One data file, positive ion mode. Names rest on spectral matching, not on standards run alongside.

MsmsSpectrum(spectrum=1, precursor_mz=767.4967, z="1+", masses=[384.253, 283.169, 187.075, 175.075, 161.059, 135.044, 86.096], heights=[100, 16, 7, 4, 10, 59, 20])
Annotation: Composition C48H67N2O6+; not identified further. Likely class: Benzodioxoles. Confidence 0.99. RT 9.2 min.
Peak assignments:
  m/z 86.096 C5H12N+
  m/z 135.044 C8H7O2+
  m/z 161.059 C10H9O2+
  m/z 175.075 C11H11O2+
  m/z 187.075 C12H11O2+
  m/z 283.169 C19H23O2+
  m/z 384.253 C24H34NO3+

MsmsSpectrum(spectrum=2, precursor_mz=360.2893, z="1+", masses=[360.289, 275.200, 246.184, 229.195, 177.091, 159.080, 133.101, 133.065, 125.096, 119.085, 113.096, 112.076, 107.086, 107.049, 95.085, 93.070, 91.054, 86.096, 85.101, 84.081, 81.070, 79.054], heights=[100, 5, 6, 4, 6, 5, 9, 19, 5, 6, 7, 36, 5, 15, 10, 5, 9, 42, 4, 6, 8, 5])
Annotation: Composition C23H38NO2+; not identified further. Confidence 0.95. RT 9.2 min.
Peak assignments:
  m/z 79.054 C6H7+
  m/z 81.070 C6H9+
  m/z 84.081 C5H10N+
  m/z 85.101 C6H13+
  m/z 86.096 C5H12N+
  m/z 91.054 C7H7+
  m/z 93.070 C7H9+
  m/z 95.085 C7H11+
  m/z 107.049 C7H7O+
  m/z 107.086 C8H11+
  m/z 112.076 C6H10NO+
  m/z 113.096 C7H13O+
  m/z 119.085 C9H11+
  m/z 125.096 C8H13O+
  m/z 133.065 C9H9O+
  m/z 133.101 C10H13+
  m/z 159.080 C11H11O+
  m/z 177.091 C11H13O2+
  m/z 229.195 C17H25+
  m/z 246.184 C16H24NO+
  m/z 275.200 C18H27O2+ (C5H11N lost)
  m/z 360.289 C23H38NO2+ (precursor)

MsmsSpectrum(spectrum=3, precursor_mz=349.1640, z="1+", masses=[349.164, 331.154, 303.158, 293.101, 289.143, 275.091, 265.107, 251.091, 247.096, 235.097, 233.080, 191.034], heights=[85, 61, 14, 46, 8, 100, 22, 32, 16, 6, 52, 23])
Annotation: Composition C19H25O6+; not identified further. Confidence 1.00. RT 9.1 min.
Peak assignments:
  m/z 191.034 C10H7O4+
  m/z 233.080 C13H13O4+
  m/z 235.097 C13H15O4+
  m/z 247.096 C14H15O4+
  m/z 251.091 C13H15O5+ (C6H10O lost)
  m/z 265.107 C14H17O5+ (C5H8O lost)
  m/z 275.091 C15H15O5+ (C4H10O lost)
  m/z 289.143 C17H21O4+ (C2H4O2 lost)
  m/z 293.101 C15H17O6+ (C4H8 lost)
  m/z 303.158 C18H23O4+ (CH2O2 lost)
  m/z 331.154 C19H23O5+ (H2O lost)
  m/z 349.164 C19H25O6+ (precursor)

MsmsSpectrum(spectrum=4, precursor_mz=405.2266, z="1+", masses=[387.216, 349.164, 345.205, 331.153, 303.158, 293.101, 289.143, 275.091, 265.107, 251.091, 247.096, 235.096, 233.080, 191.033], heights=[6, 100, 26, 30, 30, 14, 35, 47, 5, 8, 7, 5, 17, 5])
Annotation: 3-[5-hydroxy-7-methoxy-2,3-dimethyl-6-(3-methylbut-2-enyl)-4-oxo-2,3-dihydrochromen-8-yl]hexanoic acid, C23H32O6, [M+H]+, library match (level 2). SMILES CCCC(CC(=O)O)c1c(OC)c(CC=C(C)C)c(O)c2c1OC(C)C(C)C2=O. Compound class: Benzopyrans. RT 9.1 min.
Peak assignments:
  m/z 191.033 C10H7O4+
  m/z 233.080 C13H13O4+
  m/z 235.096 C13H15O4+
  m/z 247.096 C14H15O4+
  m/z 251.091 C13H15O5+
  m/z 265.107 C14H17O5+
  m/z 275.091 C15H15O5+
  m/z 289.143 C17H21O4+ (*c1c(OC)c(CC=C(C)C)c(O)c2c1OC(C)C(C)C2=O)
  m/z 293.101 C15H17O6+
  m/z 303.158 C18H23O4+
  m/z 331.153 C19H23O5+ (C4H10O lost)
  m/z 345.205 C21H29O4+ (*C(CCC)c1c(OC)c(CC=C(C)C)c(O)c2c1OC(C)C(C)C2=O)
  m/z 349.164 C19H25O6+ (*Cc1c(O)c2c(c(C(CCC)CC(=O)O)c1OC)OC(C)C(C)C2=O)
  m/z 387.216 C23H31O5+ (H2O lost)

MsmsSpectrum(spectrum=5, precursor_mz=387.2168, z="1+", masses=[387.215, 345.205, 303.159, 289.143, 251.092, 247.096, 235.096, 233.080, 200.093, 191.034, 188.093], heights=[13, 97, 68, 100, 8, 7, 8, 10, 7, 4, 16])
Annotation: Composition C23H31O5+; not identified further. Likely class: Benzopyrans. Confidence 1.00. RT 9.1 min.
Possible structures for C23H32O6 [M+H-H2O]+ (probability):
  CCCC(CC(=O)O)c1c(OC)c(CC=C(C)C)c(O)c2c1OC(C)C(C)C2=O (30%)
  something else (70%)
Peak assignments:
  m/z 191.034 C10H7O4+
  m/z 233.080 C13H13O4+
  m/z 235.096 C13H15O4+
  m/z 247.096 C14H15O4+
  m/z 251.092 C13H15O5+
  m/z 289.143 C17H21O4+ (C6H10O lost)
  m/z 303.159 C18H23O4+ (C5H8O lost)
  m/z 345.205 C21H29O4+ (C2H2O lost)
  m/z 387.215 C23H31O5+ (precursor)

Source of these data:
Instrument: Q Exactive
This injection: treatment: post-column water (control); material: NIH natural product standard mixture
Study: IIN - NIH Natural Products Post-Column Salt-Addition
